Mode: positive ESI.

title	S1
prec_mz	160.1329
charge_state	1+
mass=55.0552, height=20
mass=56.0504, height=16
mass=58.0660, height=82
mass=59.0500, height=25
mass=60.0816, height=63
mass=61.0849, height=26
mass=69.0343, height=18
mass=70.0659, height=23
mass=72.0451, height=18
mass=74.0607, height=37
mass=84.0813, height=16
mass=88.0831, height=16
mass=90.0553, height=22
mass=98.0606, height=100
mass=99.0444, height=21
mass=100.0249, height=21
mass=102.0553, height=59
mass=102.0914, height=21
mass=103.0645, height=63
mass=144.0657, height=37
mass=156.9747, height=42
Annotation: Ion formula C8H18NO2+; adduct and structure open. Retention 2.0 min.
Fragment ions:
- m/z 55.0552 C4H7+
- m/z 56.0504 C3H6N+
- m/z 58.0660 C3H8N+
- m/z 59.0500 C3H7O+
- m/z 60.0816 C3H10N+
- m/z 69.0343 C4H5O+ (C4H13NO lost)
- m/z 70.0659 C4H8N+ (C4H10O2 lost)
- m/z 72.0451 C3H6NO+ (C5H12O lost)
- m/z 74.0607 C3H8NO+ (C5H10O lost)
- m/z 84.0813 C5H10N+ (C3H8O2 lost)
- m/z 90.0553 C3H8NO2+ (C5H10 lost)
- m/z 98.0606 C5H8NO+ (C3H10O lost)
- m/z 102.0553 C4H8NO2+ (C4H10 lost)
- m/z 102.0914 C5H12NO+ (C3H6O lost)

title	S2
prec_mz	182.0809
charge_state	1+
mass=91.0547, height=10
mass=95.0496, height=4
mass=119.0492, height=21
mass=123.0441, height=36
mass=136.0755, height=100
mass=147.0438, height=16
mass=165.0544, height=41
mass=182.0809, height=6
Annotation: [M+H]+ of C9H11NO3: Tyrosine, NC(Cc1ccc(O)cc1)C(=O)O. Retention 2.5 min.
Ranked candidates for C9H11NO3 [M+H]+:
- 0.92 Tyrosine, NC(Cc1ccc(O)cc1)C(=O)O
- 0.08 not listed
Fragment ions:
- m/z 91.0547 C7H7+ benzyl/tropylium
- m/z 119.0492 C8H7O+ (CH5NO2 lost)
- m/z 123.0441 C7H7O2+ (C2H5NO lost)
- m/z 136.0755 C8H10NO+ tyrosine immonium
- m/z 147.0438 C9H7O2+ (H2O + NH3 lost)
- m/z 165.0544 C9H9O3+ (NH3 lost)
- m/z 182.0809 C9H12NO3+ precursor

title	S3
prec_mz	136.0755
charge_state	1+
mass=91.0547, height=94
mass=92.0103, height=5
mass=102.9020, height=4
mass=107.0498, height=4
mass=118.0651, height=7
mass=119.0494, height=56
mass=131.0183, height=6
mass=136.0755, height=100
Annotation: Ion formula C8H10NO+; adduct and structure open. May be an in-source fragment. Retention 2.5 min.
Fragment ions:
- m/z 91.0547 C7H7+ (CH3NO lost)
- m/z 107.0498 C7H7O+ (CH3N lost)
- m/z 118.0651 C8H8N+ (H2O lost)
- m/z 119.0494 C8H7O+ (NH3 lost)
- m/z 136.0755 C8H10NO+ precursor

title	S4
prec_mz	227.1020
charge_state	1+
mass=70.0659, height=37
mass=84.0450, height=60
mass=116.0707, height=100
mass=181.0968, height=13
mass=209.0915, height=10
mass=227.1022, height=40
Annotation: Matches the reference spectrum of PyroGlu-Pro. Formula C10H14N2O4, ion [M+H]+, structure O=C1CCC(C(=O)N2CCCC2C(=O)O)N1. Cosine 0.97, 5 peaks. Retention 2.3 min.
Fragment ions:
- m/z 70.0659 C4H8N+ pyrrolinium (proline/pyrrolidine immonium)
- m/z 84.0450 C4H6NO+
- m/z 116.0707 C5H10NO2+
- m/z 181.0968 C9H13N2O2+ (CH2O2 lost)
- m/z 227.1022 C10H15N2O4+ precursor

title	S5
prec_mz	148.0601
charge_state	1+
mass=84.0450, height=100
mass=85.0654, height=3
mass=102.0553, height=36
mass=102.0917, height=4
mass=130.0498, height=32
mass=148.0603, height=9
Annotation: Putatively glutamic acid (C5H9NO4, [M+H]+): NC(CCC(=O)O)C(=O)O. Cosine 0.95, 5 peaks. Retention 2.0 min.
Fragment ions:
- m/z 84.0450 C4H6NO+ (CH2O2 + H2O lost)
- m/z 102.0553 C4H8NO2+ (CH2O2 lost)
- m/z 130.0498 C5H8NO3+ (H2O lost)
- m/z 148.0603 C5H10NO4+ precursor

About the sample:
Acquired on: Q Exactive
Material: sewage sludge
Method: iterative inclusion list acquisition
Title: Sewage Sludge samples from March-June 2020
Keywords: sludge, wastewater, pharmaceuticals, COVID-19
